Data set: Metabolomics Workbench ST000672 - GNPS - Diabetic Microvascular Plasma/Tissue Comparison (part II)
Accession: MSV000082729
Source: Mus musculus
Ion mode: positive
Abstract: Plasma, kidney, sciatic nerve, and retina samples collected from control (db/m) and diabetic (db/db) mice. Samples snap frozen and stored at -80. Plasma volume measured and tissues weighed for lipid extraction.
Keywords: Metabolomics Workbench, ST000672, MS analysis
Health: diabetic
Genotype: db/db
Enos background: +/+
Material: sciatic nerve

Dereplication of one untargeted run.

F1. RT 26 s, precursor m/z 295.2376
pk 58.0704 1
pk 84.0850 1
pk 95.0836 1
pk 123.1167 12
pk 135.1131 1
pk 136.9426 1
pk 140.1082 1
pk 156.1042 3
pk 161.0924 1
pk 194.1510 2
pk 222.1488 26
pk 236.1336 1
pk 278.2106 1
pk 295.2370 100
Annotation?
C17H31N2O2+; most likely C17H30N2O2 as [M+H]+. No structure assigned.
Peak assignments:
m/z 123.1167 C9H15+
m/z 222.1488 C13H20NO2+
m/z 278.2106 C17H28NO2+
m/z 295.2370 C17H31N2O2+ precursor
Chance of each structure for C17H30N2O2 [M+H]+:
CC1(C)CC(N2C(=O)CC(C(C)(C)C)C2=O)CC(C)(C)N1 (7%)
CCC(C)C1CC(=O)N(C2CC(C)(C)NC(C)(C)C2)C1=O (5%)
CCCCC1CC(=O)N(C2CC(C)(C)NC(C)(C)C2)C1=O (4%)
CC(C)CC1CC(=O)N(C2CC(C)(C)NC(C)(C)C2)C1=O (3%)
not listed (81%)

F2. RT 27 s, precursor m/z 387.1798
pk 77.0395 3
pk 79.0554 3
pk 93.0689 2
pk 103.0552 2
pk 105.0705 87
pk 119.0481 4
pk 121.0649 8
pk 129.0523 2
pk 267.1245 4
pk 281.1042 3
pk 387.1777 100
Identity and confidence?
C22H27O6+; most likely C22H26O6 as [M+H]+. No structure assigned.
Peak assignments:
m/z 105.0705 C8H9+
m/z 121.0649 C8H9O+
m/z 267.1245 C14H19O5+
m/z 387.1777 C22H27O6+ precursor
Chance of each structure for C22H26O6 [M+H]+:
Cc1ccc(C2OC3COC(c4ccc(C)cc4)OC3C(C(O)CO)O2)cc1 (51%)
Cc1ccc(C2OCC(C3OC(c4ccc(C)cc4)OC3C(O)CO)O2)cc1 (5%)
Cc1ccc(C2OCC(C(O)C(O)C3COC(c4ccc(C)cc4)O3)O2)cc1 (4%)
not listed (40%)

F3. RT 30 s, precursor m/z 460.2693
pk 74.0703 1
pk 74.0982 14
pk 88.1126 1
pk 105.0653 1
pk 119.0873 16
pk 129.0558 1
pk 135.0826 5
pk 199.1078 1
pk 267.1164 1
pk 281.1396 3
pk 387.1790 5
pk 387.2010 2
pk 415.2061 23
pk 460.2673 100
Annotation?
No confident match or formula.

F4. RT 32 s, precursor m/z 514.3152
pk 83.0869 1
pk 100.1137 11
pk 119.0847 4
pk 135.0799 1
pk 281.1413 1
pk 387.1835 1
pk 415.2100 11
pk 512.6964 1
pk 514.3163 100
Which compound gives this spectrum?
Unassigned.

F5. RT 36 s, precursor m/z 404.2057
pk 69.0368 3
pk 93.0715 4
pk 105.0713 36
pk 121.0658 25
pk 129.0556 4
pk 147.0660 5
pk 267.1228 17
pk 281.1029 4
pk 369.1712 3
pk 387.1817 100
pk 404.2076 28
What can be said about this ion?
C22H30NO6+; most likely C22H26O6 as [M+NH4]+. No structure assigned.
Peak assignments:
m/z 121.0658 C8H9O+
m/z 147.0660 C6H11O4+
m/z 267.1228 C14H19O5+
m/z 387.1817 C22H27O6+
m/z 404.2076 C22H30NO6+ precursor
Chance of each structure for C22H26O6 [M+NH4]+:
Cc1ccc(C2OC3COC(c4ccc(C)cc4)OC3C(C(O)CO)O2)cc1 (47%)
Cc1cccc(C2OC3COC(c4cccc(C)c4)OC3C(C(O)CO)O2)c1 (6%)
Cc1ccccc1C1OC2COC(c3ccccc3C)OC2C(C(O)CO)O1 (5%)
Cc1ccc(C2OCC(C3OC(c4ccc(C)cc4)OC3C(O)CO)O2)cc1 (4%)
not listed (38%)

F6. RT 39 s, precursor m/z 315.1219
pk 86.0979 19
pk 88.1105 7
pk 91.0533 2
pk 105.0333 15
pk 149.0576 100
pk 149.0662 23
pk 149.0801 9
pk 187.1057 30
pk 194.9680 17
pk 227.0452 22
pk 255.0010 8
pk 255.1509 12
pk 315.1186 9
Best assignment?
Not annotated.

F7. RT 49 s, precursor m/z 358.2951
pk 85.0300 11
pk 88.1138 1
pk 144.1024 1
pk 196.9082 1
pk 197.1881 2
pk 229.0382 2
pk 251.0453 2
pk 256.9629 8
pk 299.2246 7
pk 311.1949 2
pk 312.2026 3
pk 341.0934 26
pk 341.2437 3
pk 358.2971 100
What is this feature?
Level 3: CAR 13:0 | C20H39NO4 | [M+H]+.
Peak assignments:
m/z 144.1024 C7H14NO2+
m/z 358.2971 C20H40NO4+ precursor

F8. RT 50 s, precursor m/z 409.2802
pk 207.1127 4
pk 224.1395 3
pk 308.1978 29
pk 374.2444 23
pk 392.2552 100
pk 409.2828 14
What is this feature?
Ion formula probably C21H37N4O4+.
Peak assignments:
m/z 207.1127 C11H15N2O2+
m/z 308.1978 C16H26N3O3+
m/z 374.2444 C21H32N3O3+
m/z 392.2552 C21H34N3O4+
m/z 409.2828 C21H37N4O4+ precursor

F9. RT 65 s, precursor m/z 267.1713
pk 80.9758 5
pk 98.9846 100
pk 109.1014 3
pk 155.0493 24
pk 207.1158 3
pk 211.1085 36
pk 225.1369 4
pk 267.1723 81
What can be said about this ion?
[M+H]+ of C12H27O4P: Tributyl phosphate, CCCCOP(=O)(OCCCC)OCCCC.
Peak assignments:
m/z 98.9846 H4O4P+
m/z 211.1085 C8H20O4P+
m/z 267.1723 C12H28O4P+ precursor
Chance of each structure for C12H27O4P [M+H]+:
Tributyl phosphate, CCCCOP(=O)(OCCCC)OCCCC (92%)
not listed (8%)

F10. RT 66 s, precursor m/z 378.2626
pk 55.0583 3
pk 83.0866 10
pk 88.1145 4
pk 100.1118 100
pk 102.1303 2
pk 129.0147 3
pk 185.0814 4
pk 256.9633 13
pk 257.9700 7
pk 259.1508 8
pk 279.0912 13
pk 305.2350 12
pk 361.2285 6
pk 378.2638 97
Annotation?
C22H36NO4+; most likely C22H35NO4 as [M+H]+. No structure assigned. Class: Benzene and substituted derivatives.
Peak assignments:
m/z 83.0866 C6H11+
m/z 100.1118 C6H14N+
m/z 185.0814 C9H13O4+
m/z 305.2350 C19H31NO2+•
m/z 378.2638 C22H36NO4+ precursor

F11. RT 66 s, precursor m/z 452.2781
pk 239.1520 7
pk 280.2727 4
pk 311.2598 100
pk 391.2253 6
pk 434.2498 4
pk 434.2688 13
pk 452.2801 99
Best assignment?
LPE 16:1, C21H42NO7P, [M+H]+; lysophosphatidylethanolamine by its class-specific fragments.
Peak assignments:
m/z 311.2598 C19H35O3+
m/z 391.2253 C19H36O6P+
m/z 434.2688 C21H41NO6P+
m/z 452.2801 C21H43NO7P+ precursor

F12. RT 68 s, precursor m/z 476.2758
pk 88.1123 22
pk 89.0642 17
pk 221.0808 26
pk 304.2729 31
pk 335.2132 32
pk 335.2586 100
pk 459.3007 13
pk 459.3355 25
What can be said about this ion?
[M+H]+ of LPE 18:3, C23H42NO7P (rule-based lipid annotation).
Peak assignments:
m/z 88.1123 C5H14N+
m/z 221.0808 C12H13O4+
m/z 335.2586 C21H35O3+

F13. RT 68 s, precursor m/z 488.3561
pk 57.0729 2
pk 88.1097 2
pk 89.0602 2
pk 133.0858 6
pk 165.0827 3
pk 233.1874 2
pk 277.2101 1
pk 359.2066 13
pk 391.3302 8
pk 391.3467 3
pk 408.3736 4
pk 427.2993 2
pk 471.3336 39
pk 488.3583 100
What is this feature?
Ion formula C26H50NO7+; adduct and structure open. Class: Benzene and substituted derivatives.
Peak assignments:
m/z 359.2066 C18H31O7+
m/z 471.3336 C26H47O7+
m/z 488.3583 C26H50NO7+ precursor

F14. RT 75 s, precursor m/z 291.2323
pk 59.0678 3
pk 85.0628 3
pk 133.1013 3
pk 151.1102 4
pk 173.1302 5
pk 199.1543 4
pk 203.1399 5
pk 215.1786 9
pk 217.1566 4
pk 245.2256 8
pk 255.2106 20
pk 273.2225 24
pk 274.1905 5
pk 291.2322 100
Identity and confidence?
Ion formula C19H31O2+; adduct and structure open.
Peak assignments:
m/z 133.1013 C10H13+
m/z 215.1786 C16H23+
m/z 245.2256 C18H29+
m/z 255.2106 C19H27+
m/z 273.2225 C19H29O+
m/z 291.2322 C19H31O2+ precursor

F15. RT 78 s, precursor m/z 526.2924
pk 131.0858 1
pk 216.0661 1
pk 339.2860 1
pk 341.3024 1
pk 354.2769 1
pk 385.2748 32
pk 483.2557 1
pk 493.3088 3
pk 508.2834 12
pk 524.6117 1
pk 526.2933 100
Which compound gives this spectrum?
Level 3: LPE 22:6 | C27H44NO7P | [M+H]+. Double-bond position and branching are not determined.
Peak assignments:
m/z 131.0858 C10H11+
m/z 385.2748 C25H37O3+
m/z 508.2834 C27H43NO6P+
m/z 526.2933 C27H45NO7P+ precursor

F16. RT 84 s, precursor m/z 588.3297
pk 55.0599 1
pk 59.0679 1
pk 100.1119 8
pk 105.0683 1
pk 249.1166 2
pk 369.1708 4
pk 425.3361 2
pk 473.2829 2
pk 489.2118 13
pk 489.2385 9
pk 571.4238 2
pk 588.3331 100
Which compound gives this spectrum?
No annotation.

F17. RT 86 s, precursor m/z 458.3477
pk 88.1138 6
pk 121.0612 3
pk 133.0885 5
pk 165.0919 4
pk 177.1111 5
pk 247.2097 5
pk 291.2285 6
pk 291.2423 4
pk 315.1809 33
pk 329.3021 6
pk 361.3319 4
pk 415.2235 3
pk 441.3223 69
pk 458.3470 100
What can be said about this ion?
C25H48NO6+; most likely C25H44O6 as [M+NH4]+. No structure assigned. Class: Benzene and substituted derivatives.
Peak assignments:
m/z 165.0919 C10H13O2+
m/z 315.1809 C16H27O6+
m/z 361.3319 C21H45O4+
m/z 441.3223 C25H45O6+
m/z 458.3470 C25H48NO6+ precursor
Chance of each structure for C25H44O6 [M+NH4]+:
CCCCCCC(C)(C)c1ccc(OCCOCCOCCOCCOCCO)cc1 (50%)
CCCCCCCCCc1ccc(OCCOCCOCCOCCOCCO)cc1 (6%)
CCC(C)CCC(CC)c1ccc(OCCOCCOCCOCCOCCO)cc1 (4%)
CCCCCC(C)(CC)c1ccc(OCCOCCOCCOCCOCCO)cc1 (4%)
not listed (36%)

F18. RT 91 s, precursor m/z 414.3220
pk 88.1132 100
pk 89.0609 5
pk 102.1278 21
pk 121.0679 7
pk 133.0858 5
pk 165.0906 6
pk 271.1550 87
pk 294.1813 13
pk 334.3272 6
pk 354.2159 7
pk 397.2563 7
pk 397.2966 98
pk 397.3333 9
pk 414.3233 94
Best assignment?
Ion formula C23H44NO5+; adduct and structure open.
Peak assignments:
m/z 165.0906 C10H13O2+
m/z 271.1550 C14H23O5+
m/z 397.2966 C23H41O5+
m/z 414.3233 C23H44NO5+ precursor

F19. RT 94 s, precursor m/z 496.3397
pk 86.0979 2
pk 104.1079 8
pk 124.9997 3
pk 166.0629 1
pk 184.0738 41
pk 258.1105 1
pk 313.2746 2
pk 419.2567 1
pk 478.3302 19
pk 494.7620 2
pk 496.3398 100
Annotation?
LPC 16:0, C24H50NO7P, [M+H]+; lysophosphatidylcholine by its class-specific fragments. Branching and the place of the chain on the backbone are not determined.
Peak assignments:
m/z 104.1079 C5H14NO+
m/z 124.9997 C2H6O4P+
m/z 184.0738 C5H15NO4P+
m/z 313.2746 C19H37O3+
m/z 478.3302 C24H49NO6P+
m/z 496.3398 C24H51NO7P+ precursor

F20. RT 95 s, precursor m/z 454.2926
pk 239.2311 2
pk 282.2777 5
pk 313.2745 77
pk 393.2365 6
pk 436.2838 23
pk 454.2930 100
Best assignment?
Level 3: LPE 16:0 | C21H44NO7P | [M+H]+.
Peak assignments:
m/z 282.2777 C18H36NO+
m/z 313.2745 C19H37O3+
m/z 436.2838 C21H43NO6P+
m/z 454.2930 C21H45NO7P+ precursor

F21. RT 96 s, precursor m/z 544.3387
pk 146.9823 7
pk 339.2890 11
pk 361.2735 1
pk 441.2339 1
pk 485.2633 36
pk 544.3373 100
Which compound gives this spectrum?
C26H52NNaO7P+; most likely C26H52NO7P as [M+Na]+. No structure assigned. Class: Glycerophospholipids.
Peak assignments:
m/z 146.9823 C2H5NaO4P+
m/z 485.2633 C23H43NaO7P+
m/z 544.3373 C26H52NNaO7P+ precursor

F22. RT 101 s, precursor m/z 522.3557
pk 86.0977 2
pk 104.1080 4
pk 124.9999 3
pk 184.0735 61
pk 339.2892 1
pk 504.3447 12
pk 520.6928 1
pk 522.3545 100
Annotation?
LPC 18:1, C26H52NO7P, [M+H]+; lysophosphatidylcholine by its class-specific fragments. The chain is known only by its carbons and double bonds.
Peak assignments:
m/z 104.1080 C5H14NO+
m/z 124.9999 C2H6O4P+
m/z 184.0735 C5H15NO4P+
m/z 504.3447 C26H51NO6P+
m/z 522.3545 C26H53NO7P+ precursor

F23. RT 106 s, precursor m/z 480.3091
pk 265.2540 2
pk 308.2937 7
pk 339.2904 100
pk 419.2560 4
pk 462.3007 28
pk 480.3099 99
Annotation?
Level 3: LPE 18:1 | C23H46NO7P | [M+H]+. Double-bond position and branching are not determined.
Peak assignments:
m/z 308.2937 C20H38NO+
m/z 339.2904 C21H39O3+
m/z 419.2560 C21H40O6P+
m/z 462.3007 C23H45NO6P+
m/z 480.3099 C23H47NO7P+ precursor

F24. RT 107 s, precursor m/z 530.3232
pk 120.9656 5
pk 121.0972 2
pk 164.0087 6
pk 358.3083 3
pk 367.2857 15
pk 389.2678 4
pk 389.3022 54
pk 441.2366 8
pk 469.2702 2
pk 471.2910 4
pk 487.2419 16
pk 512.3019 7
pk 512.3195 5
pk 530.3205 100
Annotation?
Fragments are those of a lysophosphatidylethanolamine. Mass fits LPE 22:4, C27H48NO7P, as [M+H]+.
Peak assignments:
m/z 367.2857 C22H39O4+
m/z 389.2678 C24H37O4+
m/z 530.3205 C27H49NO7P+ precursor

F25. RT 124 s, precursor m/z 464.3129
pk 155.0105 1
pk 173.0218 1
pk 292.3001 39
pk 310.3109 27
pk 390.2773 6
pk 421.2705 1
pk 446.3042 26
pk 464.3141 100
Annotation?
Lipid LPE O-18:2 (C23H46NO6P, [M+H]+); chains and positions are not fixed.
Peak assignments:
m/z 292.3001 C20H38N+
m/z 310.3109 C20H40NO+
m/z 390.2773 C20H41NO4P+
m/z 446.3042 C23H45NO5P+
m/z 464.3141 C23H47NO6P+ precursor

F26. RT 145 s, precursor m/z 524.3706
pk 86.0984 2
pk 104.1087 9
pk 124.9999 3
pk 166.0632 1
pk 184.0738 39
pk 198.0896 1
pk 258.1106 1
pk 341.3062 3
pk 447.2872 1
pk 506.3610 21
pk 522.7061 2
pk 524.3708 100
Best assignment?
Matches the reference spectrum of LPC 18:0: C26H54NO7P, ion [M+H]+. Branching and the place of the chain on the backbone are not determined.
Peak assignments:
m/z 124.9999 C2H6O4P+
m/z 166.0632 C5H13NO3P+
m/z 184.0738 C5H15NO4P+
m/z 258.1106 C8H21NO6P+
m/z 341.3062 C21H41O3+
m/z 447.2872 C23H44O6P+
m/z 506.3610 C26H53NO6P+
m/z 524.3708 C26H55NO7P+ precursor

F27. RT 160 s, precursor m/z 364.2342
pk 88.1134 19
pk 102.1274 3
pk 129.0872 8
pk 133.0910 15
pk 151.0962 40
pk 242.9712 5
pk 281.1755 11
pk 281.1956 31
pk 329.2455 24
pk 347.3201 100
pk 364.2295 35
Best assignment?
No confident match or formula.

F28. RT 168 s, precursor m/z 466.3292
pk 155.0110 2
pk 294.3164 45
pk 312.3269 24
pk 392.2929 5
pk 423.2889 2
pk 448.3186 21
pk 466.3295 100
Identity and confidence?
Ion formula C23H49NO6P+; adduct and structure open. Class: Glycerophospholipids.
Peak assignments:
m/z 294.3164 C20H40N+
m/z 312.3269 C20H42NO+
m/z 392.2929 C20H43NO4P+
m/z 448.3186 C23H47NO5P+
m/z 466.3295 C23H49NO6P+ precursor

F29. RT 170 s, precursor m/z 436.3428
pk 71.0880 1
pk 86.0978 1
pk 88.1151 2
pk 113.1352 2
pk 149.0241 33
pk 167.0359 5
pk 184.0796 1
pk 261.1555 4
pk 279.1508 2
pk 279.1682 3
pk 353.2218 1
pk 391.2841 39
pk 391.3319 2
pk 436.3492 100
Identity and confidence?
Unknown.

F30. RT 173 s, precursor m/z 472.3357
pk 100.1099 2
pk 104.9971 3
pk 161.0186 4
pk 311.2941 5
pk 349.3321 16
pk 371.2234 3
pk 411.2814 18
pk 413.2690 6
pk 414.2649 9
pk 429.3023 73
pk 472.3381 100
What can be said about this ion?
Unknown.

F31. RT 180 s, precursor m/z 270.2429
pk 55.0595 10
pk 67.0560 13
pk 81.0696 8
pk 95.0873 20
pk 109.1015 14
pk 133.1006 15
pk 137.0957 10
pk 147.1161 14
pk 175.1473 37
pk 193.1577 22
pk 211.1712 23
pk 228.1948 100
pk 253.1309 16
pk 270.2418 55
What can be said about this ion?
Ion formula C16H32NO2+; adduct and structure open.
Peak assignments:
m/z 81.0696 C6H9+
m/z 109.1015 C8H13+
m/z 133.1006 C10H13+
m/z 137.0957 C9H13O+
m/z 147.1161 C11H15+
m/z 175.1473 C13H19+
m/z 193.1577 C13H21O+
m/z 228.1948 C13H26NO2+
m/z 270.2418 C16H32NO2+ precursor

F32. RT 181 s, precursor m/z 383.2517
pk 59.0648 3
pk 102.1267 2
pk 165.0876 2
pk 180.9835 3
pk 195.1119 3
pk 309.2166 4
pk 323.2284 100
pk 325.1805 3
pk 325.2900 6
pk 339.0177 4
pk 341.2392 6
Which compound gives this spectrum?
Unassigned.

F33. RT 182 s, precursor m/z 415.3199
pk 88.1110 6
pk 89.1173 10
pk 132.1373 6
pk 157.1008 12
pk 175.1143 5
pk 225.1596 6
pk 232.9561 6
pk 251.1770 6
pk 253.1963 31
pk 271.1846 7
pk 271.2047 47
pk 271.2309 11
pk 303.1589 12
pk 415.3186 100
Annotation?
Ion formula C27H43O3+; adduct and structure open.
Peak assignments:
m/z 157.1008 C12H13+
m/z 253.1963 C19H25+
m/z 271.2047 C19H27O+
m/z 415.3186 C27H43O3+ precursor
Chance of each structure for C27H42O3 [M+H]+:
Pseudodiosgenin, CC1=C(CCC(C)CO)OC2CC3C4CC=C5CC(O)CCC5(C)C4CCC3(C)C12 (13%)
diosgenin, CC1CCC2(OC1)OC1CC3C4CC=C5CC(O)CCC5(C)C4CCC3(C)C1C2C (11%)
CC1CCC2(OC1)OC1CC3C4CC5OC56CCCCC6(C)C4CCC3(C)C1C2C (6%)
not listed (70%)
